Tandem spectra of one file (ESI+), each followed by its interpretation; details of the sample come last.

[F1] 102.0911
58.066; 100 <C3H8N+ (C2H4O lost)> | 72.081; 8 <C4H10N+ (CH2O lost)> | 74.095; 28
ID: Composition C5H12NO+; not identified further. (p = 1.00). tR 29.9 min.

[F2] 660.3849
89.064; 8 | 105.069; 23 <C8H9+> | 133.083; 13 | 327.178; 5 | 405.208; 58 | 417.231; 23 <C30H29N2+> | 521.266; 38 | 521.297; 100 | 625.318; 47 | 625.343; 53 <C40H42FN6+ (H2O + NH3 lost)> | 625.361; 100 <C40H45N6O+ (H2FN lost)>
ID: Formula C40H46FN7O ([M+H]+), rings plus double bonds: 21. No structure assigned. tR 30.1 min.

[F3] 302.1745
91.056; 4 | 117.072; 7 | 127.055; 6 <C10H7+> | 128.062; 18 <C10H8+•> | 129.067; 5 | 143.085; 30 <C11H11+> | 145.098; 8 | 156.082; 4 <C11H10N+> | 170.097; 7 <C12H12N+> | 171.079; 10 | 171.106; 7 | 172.090; 9 | 172.111; 12 <C12H14N+> | 186.130; 17 | 188.100; 6 | 200.107; 74 <C13H14NO+> | 214.119; 10 | 228.172; 11 | 256.169; 100 <C17H22NO+ (CH2O2 lost)>
ID: Likely formula C18H23NO3 ([M+H]+, ion C18H24NO3+). Class: Carboxylic acids and derivatives. (p = 0.93). tR 25.5 min.

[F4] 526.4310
89.060; 19 | 133.085; 28 | 177.115; 22 | 327.201; 100 <C14H31O8+> | 526.434; 40 <C27H60NO8+ precursor>
ID: Composition C27H60NO8+; not identified further. Class: Organooxygen compounds. (p = 0.96). tR 33.1 min.

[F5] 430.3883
311.293; 100 <C20H39O2+> | 430.389; 44 <C25H52NO4+ precursor>
ID: Composition C25H52NO4+; not identified further. (p = 0.93). tR 32.4 min.
Chance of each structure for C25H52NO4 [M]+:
  bis(2-hydroxyethyl)-methyl-(2-octadecanoyloxyethyl)azanium, CCCCCCCCCCCCCCCCCC(=O)OCC[N+](C)(CCO)CCO 0.36
  none of these 0.64

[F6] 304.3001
58.068; 21 | 65.041; 6 | 91.056; 100 <C7H7+> | 212.237; 68 <C14H30N+ (C7H8 lost)> | 304.300; 76 <C21H38N+ precursor>
ID: Benzododecinium, CCCCCCCCCCCC[N+](C)(C)Cc1ccccc1 or a close isomer (C21H38N, [M]+). Class: Benzene and substituted derivatives. (p = 0.96). tR 29.5 min.
Chance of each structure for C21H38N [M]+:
  Benzododecinium, CCCCCCCCCCCC[N+](C)(C)Cc1ccccc1 0.48
  none of these 0.52

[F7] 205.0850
55.054; 8 <C4H7+> | 57.072; 8 | 65.039; 25 <C5H5+> | 67.061; 9 | 74.931; 9 | 79.054; 5 <C6H7+> | 81.067; 9 | 87.045; 100 <C4H7O2+> | 91.052; 5 | 91.058; 12 | 93.072; 13 | 95.088; 10 | 109.102; 7 | 118.920; 8 | 145.097; 8 | 149.015; 8 | 149.026; 25
ID: Composition C12H13O3+; not identified further. (p = 0.96). tR 25.2 min.

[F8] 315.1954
81.071; 9 <C6H9+> | 128.064; 8 | 129.070; 6 <C10H9+> | 133.105; 4 | 141.068; 8 | 142.078; 11 <C11H10+•> | 143.086; 8 <C11H11+> | 145.101; 6 <C11H13+> | 149.095; 11 | 155.086; 5 <C12H11+> | 156.093; 5 | 157.103; 6 | 161.094; 6 | 163.112; 7 <C11H15O+> | 169.097; 4 | 182.093; 4 | 185.138; 5 | 197.135; 6 | 199.105; 5 | 199.149; 14 <C15H19+> | 241.197; 10 | 251.182; 4 | 253.190; 7 | 269.193; 23 | 271.206; 100 <C19H27O+ (CO2 lost)> | 297.196; 5
ID: Composition C20H27O3+; not identified further. (p = 1.00). tR 28.7 min.

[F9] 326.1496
140.049; 25 <C10H6N+> | 167.060; 100 <C11H7N2+> | 195.054; 17 | 212.086; 8 | 262.131; 8 | 280.142; 50 | 326.146; 12
ID: Likely formula C18H19N3O3 ([M+H]+, ion C18H20N3O3+). (p = 0.99). tR 27.4 min.

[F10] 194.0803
58.067; 7 | 77.039; 39 <C6H5+> | 107.048; 64 <C7H7O+ (C3H5NO2 lost)> | 135.045; 100 <C8H7O2+ (C2H5NO lost)>
ID: Composition C10H12NO3+; not identified further. (p = 1.00). tR 25.3 min.

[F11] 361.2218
111.010; 9 | 129.006; 15 | 129.019; 100 <C5H5O4+> | 139.004; 42 | 157.016; 11 | 185.079; 33
ID: Tributyl citrate, C18H32O7, [M+H]+, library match (level 2). SMILES CCCCOC(=O)CC(O)(CC(=O)OCCCC)C(=O)OCCCC. Belongs to Carboxylic acids and derivatives. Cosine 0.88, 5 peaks. tR 32.3 min.

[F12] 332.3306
58.068; 12 | 65.040; 3 | 91.055; 53 <C7H7+> | 240.269; 59 <C16H34N+ (C7H8 lost)> | 332.331; 100 <C23H42N+ precursor>
ID: Benzyl-dimethyl-tetradecylammonium, CCCCCCCCCCCCCC[N+](C)(C)Cc1ccccc1 or a close isomer (C23H42N, [M]+). Class: Benzene and substituted derivatives. (p = 0.96). tR 31.1 min.
Chance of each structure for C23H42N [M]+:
  Benzyl-dimethyl-tetradecylammonium, CCCCCCCCCCCCCC[N+](C)(C)Cc1ccccc1 0.96
  none of these 0.04

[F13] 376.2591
57.072; 4 | 125.068; 1 | 126.056; 2 <C6H8NO2+> | 191.118; 2 <C11H15N2O+> | 208.145; 1 <C11H18N3O+> | 209.129; 7 <C11H17N2O2+> | 210.114; 1 <C11H16NO3+> | 218.129; 3 <C12H16N3O+> | 219.112; 3 <C12H15N2O2+> | 260.151; 1 | 275.175; 8 <C16H23N2O2+> | 292.202; 9 <C16H26N3O2+ (C5H8O lost)> | 293.187; 10 <C16H25N2O3+ (C5H9N lost)> | 302.186; 22 <C17H24N3O2+ (C4H10O lost)> | 358.251; 4 <C21H32N3O2+ (H2O lost)> | 376.261; 100 <C21H34N3O3+ precursor>
ID: Composition C21H34N3O3+; not identified further. Class: Benzene and substituted derivatives. (p = 0.94). tR 25.1 min.

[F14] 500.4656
227.199; 14 | 255.232; 89 <C16H31O2+> | 283.263; 67 <C18H35O2+> | 500.469; 100 <C30H62NO4+ precursor>
ID: Composition C30H62NO4+; not identified further. (p = 0.99). tR 34.0 min.

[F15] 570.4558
89.061; 20 <C4H9O2+> | 133.087; 21 <C6H13O3+> | 177.113; 18 <C8H17O4+> | 327.207; 8 | 371.225; 100 <C16H35O9+> | 553.430; 14 <C29H61O9+ (NH3 lost)> | 570.457; 88 <C29H64NO9+ precursor>
ID: Likely formula C29H60O9 ([M+NH4]+, ion C29H64NO9+). Class: Organooxygen compounds. (p = 0.96). tR 33.1 min.
Chance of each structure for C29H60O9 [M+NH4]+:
  CCCCCCCCCCCC(C)OCCOCCOCCOCCOCCOCCOCCOCCO 0.23
  CCCCCCCCCCCCCOCCOCCOCCOCCOCCOCCOCCOCCO 0.06
  CCCCCCC(CCCCCC)OCCOCCOCCOCCOCCOCCOCCOCCO (in silico) 0.03
  none of these 0.68

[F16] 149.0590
50.016; 9 | 57.937; 10 | 65.039; 100 <C5H5+ (C4H4O2 lost)> | 77.035; 11 | 77.041; 35 | 91.050; 8 | 93.033; 12 <C6H5O+ (C3H4O lost)> | 105.034; 19 <C7H5O+ (C2H4O lost)> | 115.006; 5 | 121.022; 19
ID: Composition C9H9O2+; not identified further. (p = 0.97). tR 28.1 min.

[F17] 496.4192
89.058; 20 | 133.084; 28 | 177.112; 16 | 283.175; 100 <C12H27O7+> | 479.385; 4 | 479.409; 6 | 496.418; 38 <C26H58NO7+ precursor>
ID: Likely formula C26H54O7 ([M+NH4]+, ion C26H58NO7+). Class: Organooxygen compounds. (p = 0.96). tR 34.0 min.
Chance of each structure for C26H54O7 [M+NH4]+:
  3,6,9,12,15,18-Hexaoxadotriacontan-1-ol, CCCCCCCCCCCCCCOCCOCCOCCOCCOCCOCCO 0.30
  CCCCCCCCCCCCC(C)OCCOCCOCCOCCOCCOCCO (in silico) 0.07
  none of these 0.63

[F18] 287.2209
55.056; 12 | 67.056; 7 | 69.070; 12 <C5H9+> | 79.054; 11 <C6H7+> | 93.069; 19 <C7H9+> | 95.086; 6 <C7H11+> | 97.066; 8 | 97.102; 8 <C7H13+> | 111.115; 6 | 121.100; 22 | 134.093; 4 | 139.111; 25 <C9H15O+> | 157.124; 5 | 171.848; 5 | 176.856; 5 | 185.117; 100 <C10H17O3+> | 204.888; 4 | 217.873; 4 | 245.879; 5
ID: Likely formula C16H30O4 ([M+H]+, ion C16H31O4+). Class: Fatty Acyls. (p = 0.96). tR 32.0 min.

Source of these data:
Source given for the study: vinegar
MS platform: Agilent 5977B,  TripleTOF5600
Material: commercial vinegar
Dataset: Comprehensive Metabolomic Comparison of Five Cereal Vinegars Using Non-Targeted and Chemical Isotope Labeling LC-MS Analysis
